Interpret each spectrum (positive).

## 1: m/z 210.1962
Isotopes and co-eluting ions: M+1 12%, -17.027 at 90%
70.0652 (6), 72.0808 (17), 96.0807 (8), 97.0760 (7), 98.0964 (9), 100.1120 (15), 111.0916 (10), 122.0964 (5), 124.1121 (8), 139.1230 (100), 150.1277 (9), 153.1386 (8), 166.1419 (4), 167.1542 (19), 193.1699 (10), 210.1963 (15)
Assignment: Fragment formulas: 167.1542 C10H19N2+, 139.1230 C8H15N2+, 72.0808 C4H10N+. Ion C12H24N3+, likely [M+H]+ of C12H23N3; structure open. Estimated probability 0.86. It comes off at 540 s.

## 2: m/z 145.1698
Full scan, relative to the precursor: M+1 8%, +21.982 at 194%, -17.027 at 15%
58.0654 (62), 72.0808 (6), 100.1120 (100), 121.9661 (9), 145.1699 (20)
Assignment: Main product ions: 100.1120 C6H14N+, 72.0808 C4H10N+, 58.0654 C3H8N+. Ion C8H21N2+, likely [M+H]+ of C8H20N2; structure open. Estimated probability 0.98. It comes off at 540 s.
Ranked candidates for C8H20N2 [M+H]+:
- 0.08 1-N,1-N,3-N,3-N-tetramethylbutane-1,3-diamine, CC(CCN(C)C)N(C)C
- 0.03 1-N,3-N-diethylbutane-1,3-diamine, CCNCCC(C)NCC
- 0.89 something else

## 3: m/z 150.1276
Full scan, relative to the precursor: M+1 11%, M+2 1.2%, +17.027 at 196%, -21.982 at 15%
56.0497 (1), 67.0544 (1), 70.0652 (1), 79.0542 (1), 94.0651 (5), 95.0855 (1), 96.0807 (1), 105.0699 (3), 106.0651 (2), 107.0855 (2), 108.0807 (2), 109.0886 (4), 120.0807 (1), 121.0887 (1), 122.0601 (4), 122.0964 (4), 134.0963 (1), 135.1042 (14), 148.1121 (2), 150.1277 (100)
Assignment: The ion is C10H16N+. Estimated probability 0.99. It comes off at 540 s.

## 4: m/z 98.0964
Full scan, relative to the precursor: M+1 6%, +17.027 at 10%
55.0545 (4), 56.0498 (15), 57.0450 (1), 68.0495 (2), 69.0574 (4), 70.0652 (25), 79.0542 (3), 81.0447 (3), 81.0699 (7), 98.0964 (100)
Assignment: The ion is C6H12N+. Estimated probability 0.99. It comes off at 541 s.

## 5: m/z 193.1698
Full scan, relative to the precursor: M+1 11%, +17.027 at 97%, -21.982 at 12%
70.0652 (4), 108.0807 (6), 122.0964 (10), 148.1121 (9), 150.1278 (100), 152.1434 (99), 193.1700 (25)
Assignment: Best ion formula, uncertain: C12H21N2+. Estimated probability 0.86. It comes off at 542 s.

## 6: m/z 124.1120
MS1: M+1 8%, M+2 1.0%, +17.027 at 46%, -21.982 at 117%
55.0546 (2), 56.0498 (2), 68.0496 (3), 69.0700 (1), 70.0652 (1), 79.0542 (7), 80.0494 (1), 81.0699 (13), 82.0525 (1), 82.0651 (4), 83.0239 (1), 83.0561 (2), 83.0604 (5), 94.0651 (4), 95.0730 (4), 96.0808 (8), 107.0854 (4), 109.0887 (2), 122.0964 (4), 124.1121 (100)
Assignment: Fragments: 96.0808 C6H10N+, 82.0651 C5H8N+, 81.0699 C6H9+, 79.0542 C6H7+. The ion is C8H14N+. Estimated probability 0.97. It comes off at 542 s.

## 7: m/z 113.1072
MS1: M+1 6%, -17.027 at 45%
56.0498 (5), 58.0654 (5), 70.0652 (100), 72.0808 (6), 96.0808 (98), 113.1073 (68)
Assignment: Ion C6H13N2+, likely [M+H]+ of C6H12N2; structure open. Estimated probability 0.96. It comes off at 542 s.

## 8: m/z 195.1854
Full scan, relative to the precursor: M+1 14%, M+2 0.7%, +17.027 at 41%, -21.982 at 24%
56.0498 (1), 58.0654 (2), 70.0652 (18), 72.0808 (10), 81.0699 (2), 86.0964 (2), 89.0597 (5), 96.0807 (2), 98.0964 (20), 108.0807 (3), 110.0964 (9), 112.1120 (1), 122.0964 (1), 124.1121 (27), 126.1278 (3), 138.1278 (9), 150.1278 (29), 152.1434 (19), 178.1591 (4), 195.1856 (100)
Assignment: Fragments: 150.1278 C10H16N+, 124.1121 C8H14N+. The ion is C12H23N2+. Estimated probability 0.94. It comes off at 543 s.

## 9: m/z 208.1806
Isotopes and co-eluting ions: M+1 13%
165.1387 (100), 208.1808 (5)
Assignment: The ion is C12H22N3+. Estimated probability 0.92. It comes off at 543 s.

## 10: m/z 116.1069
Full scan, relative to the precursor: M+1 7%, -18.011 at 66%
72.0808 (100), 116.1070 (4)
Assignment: The ion is C6H14NO+. Estimated probability 1.00. It comes off at 544 s.

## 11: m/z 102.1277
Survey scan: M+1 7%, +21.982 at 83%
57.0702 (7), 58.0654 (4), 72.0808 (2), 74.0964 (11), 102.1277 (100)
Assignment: Ion C6H16N+, likely [M+H]+ of C6H15N; structure open. Estimated probability 0.92. It comes off at 544 s.
Ranked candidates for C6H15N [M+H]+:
- 0.46 Triethylamine, CCN(CC)CC
- 0.10 N,N-dimethylbutylamine, CCCCN(C)C
- 0.44 something else

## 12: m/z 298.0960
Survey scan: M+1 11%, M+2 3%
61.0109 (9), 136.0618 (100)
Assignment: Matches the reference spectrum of 5'-methylthioadenosine. Formula C11H15N5O3S, ion [M+H]+, structure CSCC1OC(n2cnc3c(N)ncnc32)C(O)C1O. Stereochemistry is not determined. It comes off at 544 s.

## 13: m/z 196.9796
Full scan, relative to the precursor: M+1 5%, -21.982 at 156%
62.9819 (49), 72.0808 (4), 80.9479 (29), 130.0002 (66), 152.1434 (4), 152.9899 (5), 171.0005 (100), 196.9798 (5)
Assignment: No confident match or formula. It comes off at 545 s.

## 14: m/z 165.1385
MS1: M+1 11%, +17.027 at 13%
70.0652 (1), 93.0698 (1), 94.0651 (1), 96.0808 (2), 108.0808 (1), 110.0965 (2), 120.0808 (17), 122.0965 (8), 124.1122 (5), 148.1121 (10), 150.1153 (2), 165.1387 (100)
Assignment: The ion is C10H17N2+. Estimated probability 0.99. It comes off at 546 s.

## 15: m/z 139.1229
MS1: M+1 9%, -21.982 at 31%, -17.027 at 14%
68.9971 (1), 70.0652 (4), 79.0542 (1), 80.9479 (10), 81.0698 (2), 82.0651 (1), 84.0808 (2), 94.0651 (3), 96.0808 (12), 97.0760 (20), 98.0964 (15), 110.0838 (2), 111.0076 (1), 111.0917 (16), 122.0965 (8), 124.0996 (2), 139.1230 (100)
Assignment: The ion is C8H15N2+. Estimated probability 0.98. It comes off at 546 s.

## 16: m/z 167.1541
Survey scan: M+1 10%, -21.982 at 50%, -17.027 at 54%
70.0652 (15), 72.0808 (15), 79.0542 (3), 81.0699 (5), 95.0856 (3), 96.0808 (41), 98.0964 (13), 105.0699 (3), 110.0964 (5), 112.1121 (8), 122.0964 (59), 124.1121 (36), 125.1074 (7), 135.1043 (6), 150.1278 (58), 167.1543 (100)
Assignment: Fragment formulas: 150.1278 C10H16N+, 122.0964 C8H12N+. The ion is C10H19N2+. Class: Organonitrogen compounds. Estimated probability 0.99. It comes off at 546 s.

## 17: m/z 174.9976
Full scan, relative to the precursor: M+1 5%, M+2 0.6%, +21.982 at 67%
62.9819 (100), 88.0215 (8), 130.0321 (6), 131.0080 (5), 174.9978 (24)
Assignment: No annotation. It comes off at 546 s.

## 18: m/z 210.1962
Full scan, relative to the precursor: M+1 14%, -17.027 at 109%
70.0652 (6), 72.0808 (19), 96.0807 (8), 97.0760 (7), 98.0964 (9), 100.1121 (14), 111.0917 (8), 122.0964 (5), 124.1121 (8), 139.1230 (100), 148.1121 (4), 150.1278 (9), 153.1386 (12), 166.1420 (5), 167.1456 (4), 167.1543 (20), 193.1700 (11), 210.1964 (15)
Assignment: The ion is C12H24N3+. Estimated probability 0.98. It comes off at 546 s.

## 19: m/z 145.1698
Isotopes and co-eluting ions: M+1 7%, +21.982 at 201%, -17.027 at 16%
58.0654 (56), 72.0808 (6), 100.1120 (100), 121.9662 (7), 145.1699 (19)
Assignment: Ion C8H21N2+, likely [M+H]+ of C8H20N2; structure open. Class: Organonitrogen compounds. Estimated probability 0.98. It comes off at 547 s.
Ranked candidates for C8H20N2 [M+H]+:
- 0.08 1-N,1-N,3-N,3-N-tetramethylbutane-1,3-diamine, CC(CCN(C)C)N(C)C
- 0.03 1-N,3-N-diethylbutane-1,3-diamine, CCNCCC(C)NCC
- 0.89 something else

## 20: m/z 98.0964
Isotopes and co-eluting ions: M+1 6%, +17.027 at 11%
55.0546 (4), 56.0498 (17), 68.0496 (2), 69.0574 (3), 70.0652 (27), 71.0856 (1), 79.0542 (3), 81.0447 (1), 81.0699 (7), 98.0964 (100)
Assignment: Assigned ions: 81.0699 C6H9+, 70.0652 C4H8N+, 56.0498 C3H6N+. The ion is C6H12N+. Estimated probability 0.99. It comes off at 549 s.

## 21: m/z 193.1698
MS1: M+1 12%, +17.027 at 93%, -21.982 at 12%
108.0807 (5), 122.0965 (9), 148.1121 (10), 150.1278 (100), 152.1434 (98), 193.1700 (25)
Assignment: Best ion formula, uncertain: C12H21N2+. Estimated probability 0.86. It comes off at 549 s.

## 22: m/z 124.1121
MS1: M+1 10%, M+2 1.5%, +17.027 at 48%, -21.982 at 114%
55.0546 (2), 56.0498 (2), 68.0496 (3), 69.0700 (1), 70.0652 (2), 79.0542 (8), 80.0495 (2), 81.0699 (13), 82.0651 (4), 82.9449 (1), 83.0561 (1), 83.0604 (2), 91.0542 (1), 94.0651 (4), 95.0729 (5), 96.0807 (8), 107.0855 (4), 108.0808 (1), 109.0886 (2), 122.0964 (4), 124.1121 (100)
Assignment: Assigned ions: 96.0807 C6H10N+, 81.0699 C6H9+, 79.0542 C6H7+. The ion is C8H14N+. Estimated probability 0.97. It comes off at 549 s.

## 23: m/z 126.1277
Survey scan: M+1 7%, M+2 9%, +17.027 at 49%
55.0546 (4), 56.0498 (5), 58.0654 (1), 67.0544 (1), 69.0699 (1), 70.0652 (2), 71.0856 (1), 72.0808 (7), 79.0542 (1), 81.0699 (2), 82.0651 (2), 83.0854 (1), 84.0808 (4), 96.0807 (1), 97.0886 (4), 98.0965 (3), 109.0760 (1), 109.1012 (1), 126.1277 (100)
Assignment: The ion is C8H16N+. Estimated probability 0.98. It comes off at 550 s.

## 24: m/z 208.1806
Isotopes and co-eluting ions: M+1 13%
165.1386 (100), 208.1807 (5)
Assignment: The ion is C12H22N3+. Estimated probability 0.92. It comes off at 550 s.

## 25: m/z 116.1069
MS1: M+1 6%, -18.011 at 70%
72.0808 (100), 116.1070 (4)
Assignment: The ion is C6H14NO+. Estimated probability 1.00. It comes off at 551 s.

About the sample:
Species: Mus musculus
Mass spectrometer: Thermo Exactive Plus Orbitrap
Run details: time: 9 h; method: HILIC, positive mode; material: bone marrow-derived macrophages; treatment: LPS; genotype: wild type; chromatography: HILIC; XBridge BEH Amide (150 x 2.1mm, 2.5um)
Dataset: Innate immune and metabolic signaling retain damaged mitochondria at cell membranes for mitoxyperilysis
